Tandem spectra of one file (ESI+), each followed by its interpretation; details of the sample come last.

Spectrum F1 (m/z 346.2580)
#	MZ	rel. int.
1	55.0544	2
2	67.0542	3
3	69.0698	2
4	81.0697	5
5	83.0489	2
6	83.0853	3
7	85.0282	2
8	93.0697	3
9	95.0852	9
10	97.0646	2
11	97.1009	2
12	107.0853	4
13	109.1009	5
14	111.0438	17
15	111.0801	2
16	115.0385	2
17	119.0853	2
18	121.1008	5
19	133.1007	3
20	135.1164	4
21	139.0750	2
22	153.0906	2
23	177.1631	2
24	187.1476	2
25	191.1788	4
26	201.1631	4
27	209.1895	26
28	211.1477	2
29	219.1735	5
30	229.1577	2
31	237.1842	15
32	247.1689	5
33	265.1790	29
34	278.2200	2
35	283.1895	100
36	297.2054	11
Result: C18H36NO5+; most likely C18H32O5 as [M+NH4]+. No structure assigned. Elutes at 634 s.
Peak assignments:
m/z 81.0697 C6H9+
m/z 95.0852 C7H11+
m/z 109.1009 C8H13+
m/z 111.0438 C6H7O2+
m/z 121.1008 C9H13+
m/z 201.1631 C15H21+ loss of C3H15NO5
m/z 209.1895 C14H25O+ loss of C4H11NO4
m/z 219.1735 C15H23O+ loss of C3H13NO4
m/z 237.1842 C15H25O2+ loss of C3H11NO3
m/z 247.1689 C16H23O2+ loss of C2H13NO3
m/z 265.1790 C16H25O3+ loss of C2H11NO2
m/z 283.1895 C16H27O4+ loss of C2H9NO
m/z 297.2054 C17H29O4+ loss of CH7NO

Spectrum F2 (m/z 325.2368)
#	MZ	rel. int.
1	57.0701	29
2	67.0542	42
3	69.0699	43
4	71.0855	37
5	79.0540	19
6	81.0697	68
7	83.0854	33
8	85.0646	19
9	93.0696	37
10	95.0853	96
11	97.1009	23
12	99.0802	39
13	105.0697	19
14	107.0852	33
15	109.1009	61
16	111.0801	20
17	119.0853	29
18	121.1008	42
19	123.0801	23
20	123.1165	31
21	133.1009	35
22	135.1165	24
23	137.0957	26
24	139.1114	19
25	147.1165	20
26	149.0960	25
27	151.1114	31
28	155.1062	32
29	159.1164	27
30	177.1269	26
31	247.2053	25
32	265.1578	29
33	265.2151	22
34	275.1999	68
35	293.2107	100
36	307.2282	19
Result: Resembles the [M+H]+ spectrum of FA 18:3;O (m/z 295.2268); the precursor differs by +CH2O. So [M+H]+ of C19H32O4. The formula is firmer than the structure. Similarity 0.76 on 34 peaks. Elutes at 633 s.
Peak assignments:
m/z 57.0701 C4H9+
m/z 67.0542 C5H7+
m/z 69.0699 C5H9+
m/z 71.0855 C5H11+
m/z 79.0540 C6H7+
m/z 81.0697 C6H9+
m/z 83.0854 C6H11+
m/z 85.0646 C5H9O+
m/z 93.0696 C7H9+
m/z 95.0853 C7H11+
m/z 97.1009 C7H13+
m/z 99.0802 C6H11O+
m/z 105.0697 C8H9+
m/z 107.0852 C8H11+
m/z 109.1009 C8H13+
m/z 111.0801 C7H11O+
m/z 119.0853 C9H11+
m/z 121.1008 C9H13+
m/z 123.0801 C8H11O+
m/z 123.1165 C9H15+
m/z 133.1009 C10H13+ loss of C9H20O4
m/z 135.1165 C10H15+ loss of C9H18O4
m/z 137.0957 C9H13O+ loss of C10H20O3
m/z 139.1114 C9H15O+ loss of C10H18O3
m/z 147.1165 C11H15+ loss of C8H18O4
m/z 149.0960 C10H13O+ loss of C9H20O3
m/z 151.1114 C10H15O+ loss of C9H18O3
m/z 155.1062 C9H15O2+ loss of C10H18O2
m/z 159.1164 C12H15+ loss of C7H18O4
m/z 177.1269 C12H17O+ loss of C7H16O3

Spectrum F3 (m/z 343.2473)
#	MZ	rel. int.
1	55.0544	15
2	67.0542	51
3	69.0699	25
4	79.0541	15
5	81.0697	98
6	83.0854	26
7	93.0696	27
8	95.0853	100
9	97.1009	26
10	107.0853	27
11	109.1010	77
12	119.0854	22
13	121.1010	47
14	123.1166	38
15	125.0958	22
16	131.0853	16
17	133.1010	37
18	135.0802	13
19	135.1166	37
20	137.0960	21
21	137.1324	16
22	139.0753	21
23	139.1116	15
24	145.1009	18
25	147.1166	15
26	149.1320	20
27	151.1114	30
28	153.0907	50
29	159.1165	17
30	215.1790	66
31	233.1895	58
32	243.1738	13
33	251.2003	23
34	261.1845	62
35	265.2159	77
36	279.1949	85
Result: C19H35O5+; most likely C19H34O5 as [M+H]+. No structure assigned. Elutes at 632 s.
Peak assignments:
m/z 55.0544 C4H7+
m/z 67.0542 C5H7+
m/z 69.0699 C5H9+
m/z 79.0541 C6H7+
m/z 81.0697 C6H9+
m/z 83.0854 C6H11+
m/z 93.0696 C7H9+
m/z 95.0853 C7H11+
m/z 97.1009 C7H13+
m/z 107.0853 C8H11+
m/z 109.1010 C8H13+
m/z 119.0854 C9H11+
m/z 121.1010 C9H13+
m/z 123.1166 C9H15+
m/z 125.0958 C8H13O+
m/z 131.0853 C10H11+
m/z 133.1010 C10H13+
m/z 135.0802 C9H11O+
m/z 135.1166 C10H15+
m/z 137.0960 C9H13O+
m/z 137.1324 C10H17+
m/z 139.0753 C8H11O2+
m/z 139.1116 C9H15O+
m/z 145.1009 C11H13+ loss of C8H22O5
m/z 147.1166 C11H15+ loss of C8H20O5
m/z 149.1320 C11H17+ loss of C8H18O5
m/z 151.1114 C10H15O+ loss of C9H20O4
m/z 153.0907 C9H13O2+ loss of C10H22O3
m/z 159.1165 C12H15+ loss of C7H20O5
m/z 215.1790 C16H23+ loss of C3H12O5
m/z 233.1895 C16H25O+ loss of C3H10O4
m/z 243.1738 C17H23O+ loss of C2H12O4
m/z 251.2003 C16H27O2+ loss of C3H8O3
m/z 261.1845 C17H25O2+ loss of C2H10O3
m/z 265.2159 C17H29O2+ loss of C2H6O3
m/z 279.1949 C17H27O3+ loss of C2H8O2

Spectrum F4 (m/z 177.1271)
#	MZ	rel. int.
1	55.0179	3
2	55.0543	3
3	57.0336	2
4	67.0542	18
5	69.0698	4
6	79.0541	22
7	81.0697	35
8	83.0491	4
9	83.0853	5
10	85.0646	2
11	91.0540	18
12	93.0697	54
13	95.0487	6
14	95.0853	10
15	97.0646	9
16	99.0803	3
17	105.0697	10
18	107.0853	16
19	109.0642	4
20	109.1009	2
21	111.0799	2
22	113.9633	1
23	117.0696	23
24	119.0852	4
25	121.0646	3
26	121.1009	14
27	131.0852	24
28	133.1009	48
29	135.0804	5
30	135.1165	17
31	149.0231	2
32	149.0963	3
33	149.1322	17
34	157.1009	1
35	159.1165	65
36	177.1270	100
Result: Ion formula C12H17O+; adduct and structure open. Elutes at 630 s.
Peak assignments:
m/z 55.0179 C3H3O+ loss of C9H14
m/z 67.0542 C5H7+ loss of C7H10O
m/z 69.0698 C5H9+ loss of C7H8O
m/z 79.0541 C6H7+ loss of C6H10O
m/z 81.0697 C6H9+ loss of C6H8O
m/z 83.0491 C5H7O+ loss of C7H10
m/z 83.0853 C6H11+ loss of C6H6O
m/z 91.0540 C7H7+ loss of C5H10O
m/z 93.0697 C7H9+ loss of C5H8O
m/z 95.0487 C6H7O+ loss of C6H10
m/z 95.0853 C7H11+ loss of C5H6O
m/z 97.0646 C6H9O+ loss of C6H8
m/z 99.0803 C6H11O+ loss of C6H6
m/z 105.0697 C8H9+ loss of C4H8O
m/z 107.0853 C8H11+ loss of C4H6O
m/z 109.0642 C7H9O+ loss of C5H8
m/z 117.0696 C9H9+ loss of C3H8O
m/z 119.0852 C9H11+ loss of C3H6O
m/z 121.0646 C8H9O+ loss of C4H8
m/z 121.1009 C9H13+ loss of C3H4O
m/z 131.0852 C10H11+ loss of C2H6O
m/z 133.1009 C10H13+ loss of C2H4O
m/z 135.0804 C9H11O+ loss of C3H6
m/z 135.1165 C10H15+ loss of C2H2O
m/z 149.0963 C10H13O+ loss of C2H4
m/z 149.1322 C11H17+ loss of CO
m/z 159.1165 C12H15+ loss of H2O
m/z 177.1270 C12H17O+ precursor

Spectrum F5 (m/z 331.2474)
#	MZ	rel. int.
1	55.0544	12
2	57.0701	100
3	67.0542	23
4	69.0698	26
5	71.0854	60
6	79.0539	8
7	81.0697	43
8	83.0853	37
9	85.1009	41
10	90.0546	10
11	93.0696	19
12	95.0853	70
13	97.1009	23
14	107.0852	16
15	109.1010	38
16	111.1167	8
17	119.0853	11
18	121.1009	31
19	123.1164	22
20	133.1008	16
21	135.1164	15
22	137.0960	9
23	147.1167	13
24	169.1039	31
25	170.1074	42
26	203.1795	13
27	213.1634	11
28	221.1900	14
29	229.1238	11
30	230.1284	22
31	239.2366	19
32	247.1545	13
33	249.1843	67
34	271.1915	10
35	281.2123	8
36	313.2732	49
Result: C18H35O5+; most likely C18H34O5 as [M+H]+. No structure assigned. Elutes at 633 s.
Peak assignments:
m/z 55.0544 C4H7+
m/z 57.0701 C4H9+
m/z 67.0542 C5H7+
m/z 69.0698 C5H9+
m/z 71.0854 C5H11+
m/z 79.0539 C6H7+
m/z 81.0697 C6H9+
m/z 83.0853 C6H11+
m/z 85.1009 C6H13+
m/z 93.0696 C7H9+
m/z 95.0853 C7H11+
m/z 97.1009 C7H13+
m/z 107.0852 C8H11+
m/z 109.1010 C8H13+
m/z 111.1167 C8H15+
m/z 119.0853 C9H11+
m/z 121.1009 C9H13+
m/z 123.1164 C9H15+
m/z 133.1008 C10H13+ loss of C8H22O5
m/z 135.1164 C10H15+ loss of C8H20O5
m/z 137.0960 C9H13O+ loss of C9H22O4
m/z 147.1167 C11H15+ loss of C7H20O5
m/z 203.1795 C15H23+ loss of C3H12O5
m/z 213.1634 C16H21+ loss of C2H14O5
m/z 221.1900 C15H25O+ loss of C3H10O4
m/z 239.2366 C16H31O+ loss of C2H4O4
m/z 249.1843 C16H25O2+ loss of C2H10O3

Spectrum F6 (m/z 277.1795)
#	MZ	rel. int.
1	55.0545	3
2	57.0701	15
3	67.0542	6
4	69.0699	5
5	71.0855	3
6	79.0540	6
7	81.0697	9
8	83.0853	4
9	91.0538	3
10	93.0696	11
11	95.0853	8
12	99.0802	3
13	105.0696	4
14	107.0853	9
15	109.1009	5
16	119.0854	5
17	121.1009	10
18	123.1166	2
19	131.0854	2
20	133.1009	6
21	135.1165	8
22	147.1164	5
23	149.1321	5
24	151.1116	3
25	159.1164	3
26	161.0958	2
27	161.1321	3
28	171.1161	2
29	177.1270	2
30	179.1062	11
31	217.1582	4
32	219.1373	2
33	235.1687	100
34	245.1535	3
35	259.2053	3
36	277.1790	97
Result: Ion formula C17H25O3+; adduct and structure open. Elutes at 628 s.
Peak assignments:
m/z 57.0701 C4H9+
m/z 67.0542 C5H7+
m/z 69.0699 C5H9+
m/z 79.0540 C6H7+ loss of C11H18O3
m/z 81.0697 C6H9+ loss of C11H16O3
m/z 93.0696 C7H9+ loss of C10H16O3
m/z 95.0853 C7H11+ loss of C10H14O3
m/z 107.0853 C8H11+ loss of C9H14O3
m/z 109.1009 C8H13+ loss of C9H12O3
m/z 119.0854 C9H11+ loss of C8H14O3
m/z 121.1009 C9H13+ loss of C8H12O3
m/z 133.1009 C10H13+ loss of C7H12O3
m/z 135.1165 C10H15+ loss of C7H10O3
m/z 147.1164 C11H15+ loss of C6H10O3
m/z 149.1321 C11H17+ loss of C6H8O3
m/z 179.1062 C11H15O2+ loss of C6H10O
m/z 235.1687 C15H23O2+ loss of C2H2O
m/z 277.1790 C17H25O3+ precursor

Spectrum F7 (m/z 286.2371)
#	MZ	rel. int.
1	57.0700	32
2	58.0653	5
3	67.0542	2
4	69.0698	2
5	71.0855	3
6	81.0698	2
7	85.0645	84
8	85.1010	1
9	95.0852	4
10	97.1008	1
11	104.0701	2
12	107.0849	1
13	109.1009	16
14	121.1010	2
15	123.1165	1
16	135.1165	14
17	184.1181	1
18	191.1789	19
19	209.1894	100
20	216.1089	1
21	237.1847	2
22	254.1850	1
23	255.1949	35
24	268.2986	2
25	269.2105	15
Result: Ion formula C16H32NO3+; adduct and structure open. Elutes at 635 s.
Peak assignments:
m/z 57.0700 C4H9+
m/z 85.0645 C5H9O+
m/z 95.0852 C7H11+ loss of C9H21NO3
m/z 109.1009 C8H13+ loss of C8H19NO3
m/z 135.1165 C10H15+ loss of C6H17NO3
m/z 191.1789 C14H23+ loss of C2H9NO3
m/z 209.1894 C14H25O+ loss of C2H7NO2
m/z 255.1949 C15H27O3+ loss of CH5N
m/z 269.2105 C16H29O3+ loss of NH3

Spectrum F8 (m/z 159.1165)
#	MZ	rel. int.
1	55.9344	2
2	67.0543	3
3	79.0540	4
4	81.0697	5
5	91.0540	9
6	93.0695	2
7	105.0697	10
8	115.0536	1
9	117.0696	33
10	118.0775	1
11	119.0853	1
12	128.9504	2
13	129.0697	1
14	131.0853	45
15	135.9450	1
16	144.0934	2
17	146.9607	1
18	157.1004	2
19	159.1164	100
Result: Ion formula C12H15+; adduct and structure open. Possibly an in-source product of F2. Elutes at 631 s.
Peak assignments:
m/z 67.0543 C5H7+ loss of C7H8
m/z 79.0540 C6H7+ loss of C6H8
m/z 81.0697 C6H9+ loss of C6H6
m/z 91.0540 C7H7+ loss of C5H8
m/z 93.0695 C7H9+ loss of C5H6
m/z 105.0697 C8H9+ loss of C4H6
m/z 117.0696 C9H9+ loss of C3H6
m/z 131.0853 C10H11+ loss of C2H4
m/z 159.1164 C12H15+ precursor

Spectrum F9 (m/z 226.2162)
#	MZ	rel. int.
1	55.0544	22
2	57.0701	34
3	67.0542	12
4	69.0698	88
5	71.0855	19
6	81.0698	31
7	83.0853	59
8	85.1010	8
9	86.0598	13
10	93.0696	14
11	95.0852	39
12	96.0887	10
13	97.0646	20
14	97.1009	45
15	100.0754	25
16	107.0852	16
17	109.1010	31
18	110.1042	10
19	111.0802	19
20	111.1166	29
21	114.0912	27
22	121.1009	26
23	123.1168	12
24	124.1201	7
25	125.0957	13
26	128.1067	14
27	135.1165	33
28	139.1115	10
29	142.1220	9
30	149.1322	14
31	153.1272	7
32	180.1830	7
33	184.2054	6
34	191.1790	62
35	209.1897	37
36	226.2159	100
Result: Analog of FA 18:1 amide; mass difference -56.0626, -C4H8. Ion C14H28NO+, neutral C14H27NO. Suggests C4H8 fewer (shorter chain). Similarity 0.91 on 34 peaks. Elutes at 628 s.
Peak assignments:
m/z 55.0544 C4H7+ loss of C10H21NO
m/z 57.0701 C4H9+ loss of C10H19NO
m/z 67.0542 C5H7+ loss of C9H21NO
m/z 69.0698 C5H9+ loss of C9H19NO
m/z 71.0855 C5H11+ loss of C9H17NO
m/z 81.0698 C6H9+ loss of C8H19NO
m/z 83.0853 C6H11+ loss of C8H17NO
m/z 85.1010 C6H13+ loss of C8H15NO
m/z 86.0598 C4H8NO+ loss of C10H20
m/z 93.0696 C7H9+ loss of C7H19NO
m/z 95.0852 C7H11+ loss of C7H17NO
m/z 97.0646 C6H9O+ loss of C8H19N
m/z 97.1009 C7H13+ loss of C7H15NO
m/z 100.0754 C5H10NO+ loss of C9H18
m/z 107.0852 C8H11+ loss of C6H17NO
m/z 109.1010 C8H13+ loss of C6H15NO
m/z 111.0802 C7H11O+ loss of C7H17N
m/z 111.1166 C8H15+ loss of C6H13NO
m/z 114.0912 C6H12NO+ loss of C8H16
m/z 121.1009 C9H13+ loss of C5H15NO
m/z 123.1168 C9H15+ loss of C5H13NO
m/z 125.0957 C8H13O+ loss of C6H15N
m/z 128.1067 C7H14NO+ loss of C7H14
m/z 139.1115 C9H15O+ loss of C5H13N
m/z 142.1220 C8H16NO+ loss of C6H12
m/z 149.1322 C11H17+ loss of C3H11NO
m/z 153.1272 C10H17O+ loss of C4H11N
m/z 184.2054 C12H26N+ loss of C2H2O
m/z 191.1790 C14H23+ loss of H2O + NH3
m/z 209.1897 C14H25O+ loss of NH3
m/z 226.2159 C14H28NO+ precursor

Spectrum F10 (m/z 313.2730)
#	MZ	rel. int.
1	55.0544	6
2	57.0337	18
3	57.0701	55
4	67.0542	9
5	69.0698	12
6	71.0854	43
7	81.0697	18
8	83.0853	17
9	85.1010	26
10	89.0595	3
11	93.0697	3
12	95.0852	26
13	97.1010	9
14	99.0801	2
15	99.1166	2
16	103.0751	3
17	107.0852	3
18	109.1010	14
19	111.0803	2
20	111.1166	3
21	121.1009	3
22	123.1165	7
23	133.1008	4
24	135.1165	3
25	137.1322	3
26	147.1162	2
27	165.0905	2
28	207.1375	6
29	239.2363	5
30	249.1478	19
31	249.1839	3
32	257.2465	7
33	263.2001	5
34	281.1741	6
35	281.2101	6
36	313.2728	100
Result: Ion formula C19H37O3+; adduct and structure open. Elutes at 630 s.
Peak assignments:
m/z 55.0544 C4H7+
m/z 57.0337 C3H5O+
m/z 57.0701 C4H9+
m/z 67.0542 C5H7+
m/z 69.0698 C5H9+
m/z 71.0854 C5H11+
m/z 81.0697 C6H9+
m/z 83.0853 C6H11+
m/z 85.1010 C6H13+
m/z 93.0697 C7H9+
m/z 95.0852 C7H11+
m/z 97.1010 C7H13+
m/z 103.0751 C5H11O2+
m/z 107.0852 C8H11+
m/z 109.1010 C8H13+
m/z 111.1166 C8H15+
m/z 121.1009 C9H13+ loss of C10H24O3
m/z 123.1165 C9H15+ loss of C10H22O3
m/z 133.1008 C10H13+ loss of C9H24O3
m/z 135.1165 C10H15+ loss of C9H22O3
m/z 137.1322 C10H17+ loss of C9H20O3
m/z 147.1162 C11H15+ loss of C8H22O3
m/z 239.2363 C16H31O+ loss of C3H6O2
m/z 257.2465 C16H33O2+ loss of C3H4O
m/z 313.2728 C19H37O3+ precursor

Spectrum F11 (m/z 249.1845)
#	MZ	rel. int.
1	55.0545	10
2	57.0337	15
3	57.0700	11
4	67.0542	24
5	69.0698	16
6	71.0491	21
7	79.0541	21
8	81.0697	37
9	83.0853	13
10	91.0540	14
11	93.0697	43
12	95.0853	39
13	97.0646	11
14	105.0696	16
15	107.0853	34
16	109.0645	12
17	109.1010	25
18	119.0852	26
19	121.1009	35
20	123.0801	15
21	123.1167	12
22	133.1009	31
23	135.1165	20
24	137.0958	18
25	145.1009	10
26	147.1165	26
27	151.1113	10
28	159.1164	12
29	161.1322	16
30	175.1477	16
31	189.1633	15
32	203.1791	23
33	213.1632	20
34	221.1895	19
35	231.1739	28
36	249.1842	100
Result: Ion formula C16H25O2+; adduct and structure open. Possibly an in-source product of F5. Elutes at 631 s.
Peak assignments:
m/z 55.0545 C4H7+ loss of C12H18O2
m/z 57.0337 C3H5O+ loss of C13H20O
m/z 57.0700 C4H9+ loss of C12H16O2
m/z 67.0542 C5H7+ loss of C11H18O2
m/z 69.0698 C5H9+ loss of C11H16O2
m/z 71.0491 C4H7O+ loss of C12H18O
m/z 79.0541 C6H7+ loss of C10H18O2
m/z 81.0697 C6H9+ loss of C10H16O2
m/z 83.0853 C6H11+ loss of C10H14O2
m/z 91.0540 C7H7+ loss of C9H18O2
m/z 93.0697 C7H9+ loss of C9H16O2
m/z 95.0853 C7H11+ loss of C9H14O2
m/z 97.0646 C6H9O+ loss of C10H16O
m/z 105.0696 C8H9+ loss of C8H16O2
m/z 107.0853 C8H11+ loss of C8H14O2
m/z 109.0645 C7H9O+ loss of C9H16O
m/z 109.1010 C8H13+ loss of C8H12O2
m/z 119.0852 C9H11+ loss of C7H14O2
m/z 121.1009 C9H13+ loss of C7H12O2
m/z 123.0801 C8H11O+ loss of C8H14O
m/z 123.1167 C9H15+ loss of C7H10O2
m/z 133.1009 C10H13+ loss of C6H12O2
m/z 135.1165 C10H15+ loss of C6H10O2
m/z 137.0958 C9H13O+ loss of C7H12O
m/z 145.1009 C11H13+ loss of C5H12O2
m/z 147.1165 C11H15+ loss of C5H10O2
m/z 151.1113 C10H15O+ loss of C6H10O
m/z 159.1164 C12H15+ loss of C4H10O2
m/z 161.1322 C12H17+ loss of C4H8O2
m/z 175.1477 C13H19+ loss of C3H6O2
m/z 189.1633 C14H21+ loss of C2H4O2
m/z 203.1791 C15H23+ loss of CH2O2
m/z 213.1632 C16H21+ loss of 2 H2O
m/z 221.1895 C15H25O+ loss of CO
m/z 231.1739 C16H23O+ loss of H2O
m/z 249.1842 C16H25O2+ precursor

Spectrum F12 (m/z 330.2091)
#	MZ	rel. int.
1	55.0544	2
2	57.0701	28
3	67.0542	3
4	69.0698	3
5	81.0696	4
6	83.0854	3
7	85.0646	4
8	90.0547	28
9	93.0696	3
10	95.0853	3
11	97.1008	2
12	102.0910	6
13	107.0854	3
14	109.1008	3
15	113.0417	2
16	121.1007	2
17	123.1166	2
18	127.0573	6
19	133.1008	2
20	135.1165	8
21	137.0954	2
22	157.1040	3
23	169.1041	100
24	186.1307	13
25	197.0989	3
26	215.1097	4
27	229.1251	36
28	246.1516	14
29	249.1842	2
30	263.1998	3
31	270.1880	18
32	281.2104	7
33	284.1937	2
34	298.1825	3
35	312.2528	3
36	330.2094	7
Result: C17H32NO3S+; most likely C17H31NO3S as [M+H]+. No structure assigned. Elutes at 630 s.
Peak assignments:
m/z 57.0701 C4H9+
m/z 90.0547 C3H8NO2+
m/z 102.0910 C5H12NO+
m/z 127.0573 C7H11S+
m/z 135.1165 C10H15+ loss of C7H17NO3S
m/z 169.1041 C10H17S+ loss of C7H15NO3
m/z 186.1307 C10H20NS+ loss of C7H12O3
m/z 215.1097 C11H19O2S+ loss of C6H13NO
m/z 229.1251 C12H21O2S+ loss of C5H11NO
m/z 246.1516 C12H24NO2S+ loss of C5H8O
m/z 270.1880 C15H28NOS+ loss of C2H4O2
m/z 281.2104 C17H29O3+ loss of H3NS
m/z 330.2094 C17H32NO3S+ precursor

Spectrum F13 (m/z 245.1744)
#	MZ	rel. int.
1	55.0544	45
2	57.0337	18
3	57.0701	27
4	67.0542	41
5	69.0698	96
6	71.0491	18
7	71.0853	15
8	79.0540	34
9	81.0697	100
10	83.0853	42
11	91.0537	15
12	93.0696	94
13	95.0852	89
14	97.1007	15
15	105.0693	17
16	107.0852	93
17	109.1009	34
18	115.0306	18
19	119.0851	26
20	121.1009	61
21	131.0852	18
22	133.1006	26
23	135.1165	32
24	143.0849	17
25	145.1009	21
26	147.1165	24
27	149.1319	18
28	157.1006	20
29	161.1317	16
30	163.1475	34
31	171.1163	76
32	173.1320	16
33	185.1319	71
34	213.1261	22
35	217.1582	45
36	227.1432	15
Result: C13H25O4+; most likely C13H24O4 as [M+H]+. No structure assigned. Elutes at 634 s.
Peak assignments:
m/z 55.0544 C4H7+ loss of C9H18O4
m/z 57.0337 C3H5O+ loss of C10H20O3
m/z 57.0701 C4H9+ loss of C9H16O4
m/z 67.0542 C5H7+ loss of C8H18O4
m/z 69.0698 C5H9+ loss of C8H16O4
m/z 71.0491 C4H7O+ loss of C9H18O3
m/z 71.0853 C5H11+ loss of C8H14O4
m/z 79.0540 C6H7+ loss of C7H18O4
m/z 81.0697 C6H9+ loss of C7H16O4
m/z 83.0853 C6H11+ loss of C7H14O4
m/z 91.0537 C7H7+ loss of C6H18O4
m/z 93.0696 C7H9+ loss of C6H16O4
m/z 95.0852 C7H11+ loss of C6H14O4
m/z 97.1007 C7H13+ loss of C6H12O4
m/z 105.0693 C8H9+ loss of C5H16O4
m/z 107.0852 C8H11+ loss of C5H14O4
m/z 109.1009 C8H13+ loss of C5H12O4
m/z 119.0851 C9H11+ loss of C4H14O4
m/z 121.1009 C9H13+ loss of C4H12O4
m/z 131.0852 C10H11+ loss of C3H14O4
m/z 133.1006 C10H13+ loss of C3H12O4
m/z 135.1165 C10H15+ loss of C3H10O4
m/z 143.0849 C11H11+ loss of C2H14O4
m/z 145.1009 C11H13+ loss of C2H12O4
m/z 147.1165 C11H15+ loss of C2H10O4
m/z 149.1319 C11H17+ loss of C2H8O4
m/z 157.1006 C12H13+ loss of CH12O4
m/z 161.1317 C12H17+ loss of CH8O4
m/z 163.1475 C12H19+ loss of CH6O4
m/z 173.1320 C13H17+ loss of H8O4

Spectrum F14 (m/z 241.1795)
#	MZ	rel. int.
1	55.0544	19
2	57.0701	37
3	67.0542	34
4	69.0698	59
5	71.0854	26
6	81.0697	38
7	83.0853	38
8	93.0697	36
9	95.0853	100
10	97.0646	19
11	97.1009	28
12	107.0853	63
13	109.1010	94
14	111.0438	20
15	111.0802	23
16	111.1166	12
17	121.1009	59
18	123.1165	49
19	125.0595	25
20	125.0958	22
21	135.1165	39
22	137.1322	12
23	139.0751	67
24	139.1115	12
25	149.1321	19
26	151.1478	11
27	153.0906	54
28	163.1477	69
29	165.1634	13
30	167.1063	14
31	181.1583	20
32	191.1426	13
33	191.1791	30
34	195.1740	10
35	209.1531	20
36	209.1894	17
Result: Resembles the [M+H]+ spectrum of FA 14:1 (m/z 227.2006); the precursor differs by +O -H2. Likely C14H24O3, observed as [M+H]+. Likely change: CH2 oxidized to a carbonyl. The scaffold is a hypothesis. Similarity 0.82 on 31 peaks. Elutes at 632 s.
Peak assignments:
m/z 55.0544 C4H7+ loss of C10H18O3
m/z 57.0701 C4H9+ loss of C10H16O3
m/z 67.0542 C5H7+ loss of C9H18O3
m/z 69.0698 C5H9+ loss of C9H16O3
m/z 71.0854 C5H11+ loss of C9H14O3
m/z 81.0697 C6H9+ loss of C8H16O3
m/z 83.0853 C6H11+ loss of C8H14O3
m/z 93.0697 C7H9+ loss of C7H16O3
m/z 95.0853 C7H11+ loss of C7H14O3
m/z 97.0646 C6H9O+ loss of C8H16O2
m/z 97.1009 C7H13+ loss of C7H12O3
m/z 107.0853 C8H11+ loss of C6H14O3
m/z 109.1010 C8H13+ loss of C6H12O3
m/z 111.0438 C6H7O2+ loss of C8H18O
m/z 111.0802 C7H11O+ loss of C7H14O2
m/z 111.1166 C8H15+ loss of C6H10O3
m/z 121.1009 C9H13+ loss of C5H12O3
m/z 123.1165 C9H15+ loss of C5H10O3
m/z 125.0595 C7H9O2+ loss of C7H16O
m/z 125.0958 C8H13O+ loss of C6H12O2
m/z 135.1165 C10H15+ loss of C4H10O3
m/z 137.1322 C10H17+ loss of C4H8O3
m/z 139.0751 C8H11O2+ loss of C6H14O
m/z 139.1115 C9H15O+ loss of C5H10O2
m/z 149.1321 C11H17+ loss of C3H8O3
m/z 153.0906 C9H13O2+ loss of C5H12O
m/z 167.1063 C10H15O2+ loss of C4H10O

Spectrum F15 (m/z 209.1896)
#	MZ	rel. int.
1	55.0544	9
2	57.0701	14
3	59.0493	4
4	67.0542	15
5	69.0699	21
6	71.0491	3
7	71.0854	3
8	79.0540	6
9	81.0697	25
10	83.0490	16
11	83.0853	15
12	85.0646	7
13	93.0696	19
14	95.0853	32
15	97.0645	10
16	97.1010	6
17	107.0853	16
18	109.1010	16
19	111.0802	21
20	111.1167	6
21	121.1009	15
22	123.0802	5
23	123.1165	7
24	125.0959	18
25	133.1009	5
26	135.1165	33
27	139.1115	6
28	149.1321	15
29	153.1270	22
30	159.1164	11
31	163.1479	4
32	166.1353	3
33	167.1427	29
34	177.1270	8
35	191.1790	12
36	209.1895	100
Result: Ion formula C14H25O+; adduct and structure open. Elutes at 631 s.
Peak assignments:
m/z 55.0544 C4H7+ loss of C10H18O
m/z 57.0701 C4H9+ loss of C10H16O
m/z 59.0493 C3H7O+ loss of C11H18
m/z 67.0542 C5H7+ loss of C9H18O
m/z 69.0699 C5H9+ loss of C9H16O
m/z 71.0491 C4H7O+ loss of C10H18
m/z 71.0854 C5H11+ loss of C9H14O
m/z 79.0540 C6H7+ loss of C8H18O
m/z 81.0697 C6H9+ loss of C8H16O
m/z 83.0490 C5H7O+ loss of C9H18
m/z 83.0853 C6H11+ loss of C8H14O
m/z 85.0646 C5H9O+ loss of C9H16
m/z 93.0696 C7H9+ loss of C7H16O
m/z 95.0853 C7H11+ loss of C7H14O
m/z 97.0645 C6H9O+ loss of C8H16
m/z 97.1010 C7H13+ loss of C7H12O
m/z 107.0853 C8H11+ loss of C6H14O
m/z 109.1010 C8H13+ loss of C6H12O
m/z 111.0802 C7H11O+ loss of C7H14
m/z 111.1167 C8H15+ loss of C6H10O
m/z 121.1009 C9H13+ loss of C5H12O
m/z 123.0802 C8H11O+ loss of C6H14
m/z 123.1165 C9H15+ loss of C5H10O
m/z 125.0959 C8H13O+ loss of C6H12
m/z 135.1165 C10H15+ loss of C4H10O
m/z 139.1115 C9H15O+ loss of C5H10
m/z 149.1321 C11H17+ loss of C3H8O
m/z 153.1270 C10H17O+ loss of C4H8
m/z 163.1479 C12H19+ loss of C2H6O
m/z 167.1427 C11H19O+ loss of C3H6
m/z 191.1790 C14H23+ loss of H2O
m/z 209.1895 C14H25O+ precursor

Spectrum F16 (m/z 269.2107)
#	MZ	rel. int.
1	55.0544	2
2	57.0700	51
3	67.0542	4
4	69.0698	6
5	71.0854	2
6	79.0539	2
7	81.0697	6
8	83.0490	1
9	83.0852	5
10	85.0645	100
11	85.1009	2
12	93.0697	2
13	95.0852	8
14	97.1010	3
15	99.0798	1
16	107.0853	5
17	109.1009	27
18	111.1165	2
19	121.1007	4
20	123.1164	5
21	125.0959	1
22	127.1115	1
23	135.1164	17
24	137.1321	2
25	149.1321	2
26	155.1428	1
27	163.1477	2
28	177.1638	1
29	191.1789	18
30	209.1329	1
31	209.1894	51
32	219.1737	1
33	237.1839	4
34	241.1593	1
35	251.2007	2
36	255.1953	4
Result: Ion formula C16H29O3+; adduct and structure open. Elutes at 635 s.
Peak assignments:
m/z 57.0700 C4H9+
m/z 67.0542 C5H7+
m/z 69.0698 C5H9+
m/z 81.0697 C6H9+ loss of C10H20O3
m/z 83.0852 C6H11+ loss of C10H18O3
m/z 85.0645 C5H9O+ loss of C11H20O2
m/z 95.0852 C7H11+ loss of C9H18O3
m/z 107.0853 C8H11+ loss of C8H18O3
m/z 109.1009 C8H13+ loss of C8H16O3
m/z 123.1164 C9H15+ loss of C7H14O3
m/z 135.1164 C10H15+ loss of C6H14O3
m/z 191.1789 C14H23+ loss of C2H6O3
m/z 209.1894 C14H25O+ loss of C2H4O2
m/z 255.1953 C15H27O3+ loss of CH2

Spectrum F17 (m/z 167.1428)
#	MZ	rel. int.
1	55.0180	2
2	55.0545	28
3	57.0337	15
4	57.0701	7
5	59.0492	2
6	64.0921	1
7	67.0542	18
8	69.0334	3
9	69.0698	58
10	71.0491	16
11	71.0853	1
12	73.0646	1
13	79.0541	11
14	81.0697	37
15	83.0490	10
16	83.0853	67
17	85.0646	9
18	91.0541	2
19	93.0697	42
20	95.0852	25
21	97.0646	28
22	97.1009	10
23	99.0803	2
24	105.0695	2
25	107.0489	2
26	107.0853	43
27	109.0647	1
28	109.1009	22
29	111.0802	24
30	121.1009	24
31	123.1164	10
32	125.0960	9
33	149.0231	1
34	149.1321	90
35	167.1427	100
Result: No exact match. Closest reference: 12-Hydroxy lauric acid, O=C(O)CCCCCCCCCCCO ([M+H-2H2O]+ 181.1587), shifted by -14.0157 (-CH2). Ion formula C11H19O+. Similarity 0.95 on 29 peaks. Co-elutes with F15, which gives this ion as a fragment: possibly formed in the source. Elutes at 629 s.
Peak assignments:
m/z 55.0180 C3H3O+ loss of C8H16
m/z 55.0545 C4H7+ loss of C7H12O
m/z 57.0337 C3H5O+ loss of C8H14
m/z 57.0701 C4H9+ loss of C7H10O
m/z 59.0492 C3H7O+ loss of C8H12
m/z 67.0542 C5H7+ loss of C6H12O
m/z 69.0334 C4H5O+ loss of C7H14
m/z 69.0698 C5H9+ loss of C6H10O
m/z 71.0491 C4H7O+ loss of C7H12
m/z 71.0853 C5H11+ loss of C6H8O
m/z 73.0646 C4H9O+ loss of C7H10
m/z 79.0541 C6H7+ loss of C5H12O
m/z 81.0697 C6H9+ loss of C5H10O
m/z 83.0490 C5H7O+ loss of C6H12
m/z 83.0853 C6H11+ loss of C5H8O
m/z 85.0646 C5H9O+ loss of C6H10
m/z 91.0541 C7H7+ loss of C4H12O
m/z 93.0697 C7H9+ loss of C4H10O
m/z 95.0852 C7H11+ loss of C4H8O
m/z 97.0646 C6H9O+ loss of C5H10
m/z 97.1009 C7H13+ loss of C4H6O
m/z 99.0803 C6H11O+ loss of C5H8
m/z 105.0695 C8H9+ loss of C3H10O
m/z 107.0853 C8H11+ loss of C3H8O
m/z 109.1009 C8H13+ loss of C3H6O
m/z 111.0802 C7H11O+ loss of C4H8
m/z 121.1009 C9H13+ loss of C2H6O
m/z 123.1164 C9H15+ loss of C2H4O
m/z 125.0960 C8H13O+ loss of C3H6
m/z 149.1321 C11H17+ loss of H2O
m/z 167.1427 C11H19O+ precursor

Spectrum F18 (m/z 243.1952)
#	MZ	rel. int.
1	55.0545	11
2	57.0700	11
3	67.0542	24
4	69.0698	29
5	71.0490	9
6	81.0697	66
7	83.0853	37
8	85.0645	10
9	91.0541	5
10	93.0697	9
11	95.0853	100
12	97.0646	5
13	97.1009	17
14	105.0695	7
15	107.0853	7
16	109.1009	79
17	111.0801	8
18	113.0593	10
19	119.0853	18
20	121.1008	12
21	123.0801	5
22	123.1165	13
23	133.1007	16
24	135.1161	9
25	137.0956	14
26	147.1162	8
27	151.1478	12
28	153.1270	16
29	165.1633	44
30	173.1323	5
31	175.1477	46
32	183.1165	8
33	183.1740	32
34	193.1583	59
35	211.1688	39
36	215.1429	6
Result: Ion formula C14H27O3+; adduct and structure open. Elutes at 629 s.
Peak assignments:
m/z 55.0545 C4H7+ loss of C10H20O3
m/z 57.0700 C4H9+ loss of C10H18O3
m/z 67.0542 C5H7+ loss of C9H20O3
m/z 69.0698 C5H9+ loss of C9H18O3
m/z 71.0490 C4H7O+ loss of C10H20O2
m/z 81.0697 C6H9+ loss of C8H18O3
m/z 83.0853 C6H11+ loss of C8H16O3
m/z 85.0645 C5H9O+ loss of C9H18O2
m/z 91.0541 C7H7+ loss of C7H20O3
m/z 93.0697 C7H9+ loss of C7H18O3
m/z 95.0853 C7H11+ loss of C7H16O3
m/z 97.0646 C6H9O+ loss of C8H18O2
m/z 97.1009 C7H13+ loss of C7H14O3
m/z 105.0695 C8H9+ loss of C6H18O3
m/z 107.0853 C8H11+ loss of C6H16O3
m/z 109.1009 C8H13+ loss of C6H14O3
m/z 111.0801 C7H11O+ loss of C7H16O2
m/z 113.0593 C6H9O2+ loss of C8H18O
m/z 119.0853 C9H11+ loss of C5H16O3
m/z 121.1008 C9H13+ loss of C5H14O3
m/z 123.0801 C8H11O+ loss of C6H16O2
m/z 123.1165 C9H15+ loss of C5H12O3
m/z 133.1007 C10H13+ loss of C4H14O3
m/z 147.1162 C11H15+ loss of C3H12O3
m/z 151.1478 C11H19+ loss of C3H8O3
m/z 153.1270 C10H17O+ loss of C4H10O2
m/z 165.1633 C12H21+ loss of C2H6O3
m/z 173.1323 C13H17+ loss of CH10O3
m/z 175.1477 C13H19+ loss of CH8O3
m/z 183.1740 C12H23O+ loss of C2H4O2
m/z 193.1583 C13H21O+ loss of CH6O2
m/z 211.1688 C13H23O2+ loss of CH4O

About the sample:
Source given for the study: environmental samples
Method: laboratory 16
Material: algae extract 45% in marine DOM
Extract: PPL solid-phase extraction
Title: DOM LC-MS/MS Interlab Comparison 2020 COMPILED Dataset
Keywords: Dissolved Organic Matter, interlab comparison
